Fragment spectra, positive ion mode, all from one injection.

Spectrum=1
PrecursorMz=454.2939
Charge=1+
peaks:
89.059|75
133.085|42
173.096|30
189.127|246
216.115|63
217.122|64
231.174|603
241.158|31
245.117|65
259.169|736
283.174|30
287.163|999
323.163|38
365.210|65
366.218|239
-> The ion is C28H40NO4+. Retention 326 s.
Assigned peaks: m/z 366.218 C24H30O3+•; m/z 365.210 C24H29O3+; m/z 287.163 C18H23O3+; m/z 259.169 C17H23O2+; m/z 245.117 C15H17O3+; m/z 231.174 C16H23O+; m/z 217.122 C14H17O2+; m/z 189.127 C13H17O+

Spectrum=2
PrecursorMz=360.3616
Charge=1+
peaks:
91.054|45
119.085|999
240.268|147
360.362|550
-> The ion is C25H46N+. Retention 365 s.
Assigned peaks: m/z 360.362 C25H46N+ (precursor); m/z 240.268 C16H34N+; m/z 119.085 C9H11+; m/z 91.054 C7H7+

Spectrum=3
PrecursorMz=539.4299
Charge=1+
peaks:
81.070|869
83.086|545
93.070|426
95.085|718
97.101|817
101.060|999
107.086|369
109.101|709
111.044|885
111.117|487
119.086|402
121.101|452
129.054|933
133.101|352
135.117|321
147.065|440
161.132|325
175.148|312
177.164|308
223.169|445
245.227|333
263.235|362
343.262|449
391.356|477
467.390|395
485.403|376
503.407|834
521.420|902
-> Ion formula probably C32H59O6+. Another ion of the same compound would help confirm this. Retention 402 s.
Assigned peaks: m/z 521.420 C32H57O5+; m/z 503.407 C32H55O4+; m/z 391.356 C26H47O2+; m/z 245.227 C18H29+; m/z 223.169 C14H23O2+; m/z 177.164 C13H21+; m/z 175.148 C13H19+; m/z 161.132 C12H17+; m/z 147.065 C6H11O4+; m/z 135.117 C10H15+; m/z 133.101 C10H13+; m/z 129.054 C6H9O3+; m/z 121.101 C9H13+; m/z 119.086 C9H11+; m/z 111.117 C8H15+; m/z 111.044 C6H7O2+; m/z 109.101 C8H13+; m/z 107.086 C8H11+; m/z 101.060 C5H9O2+; m/z 97.101 C7H13+; m/z 95.085 C7H11+; m/z 93.070 C7H9+; m/z 83.086 C6H11+; m/z 81.070 C6H9+

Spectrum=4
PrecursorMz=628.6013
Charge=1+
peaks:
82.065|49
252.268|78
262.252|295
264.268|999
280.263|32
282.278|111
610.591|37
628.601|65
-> ceramide; Cer 18:1;O2/24:2; C42H79NO3; [M+H-H2O]+. Double-bond positions are not determined. Retention 471 s.
Assigned peaks: m/z 628.601 C42H78NO2+ (precursor); m/z 282.278 C18H36NO+; m/z 264.268 C18H34N+; m/z 262.252 C18H32N+; m/z 252.268 C17H34N+; m/z 82.065 C5H8N+

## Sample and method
Organism or sample type: Homo sapiens
Acquired on: Q Exactive
Preparation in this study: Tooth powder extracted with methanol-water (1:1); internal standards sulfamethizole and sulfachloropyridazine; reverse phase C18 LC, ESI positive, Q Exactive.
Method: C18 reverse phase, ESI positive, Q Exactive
Material: tooth powder
Extract: methanol-water (1:1)
Clinical group: no disease reported
Study: phase2 1000 teeth
MassIVE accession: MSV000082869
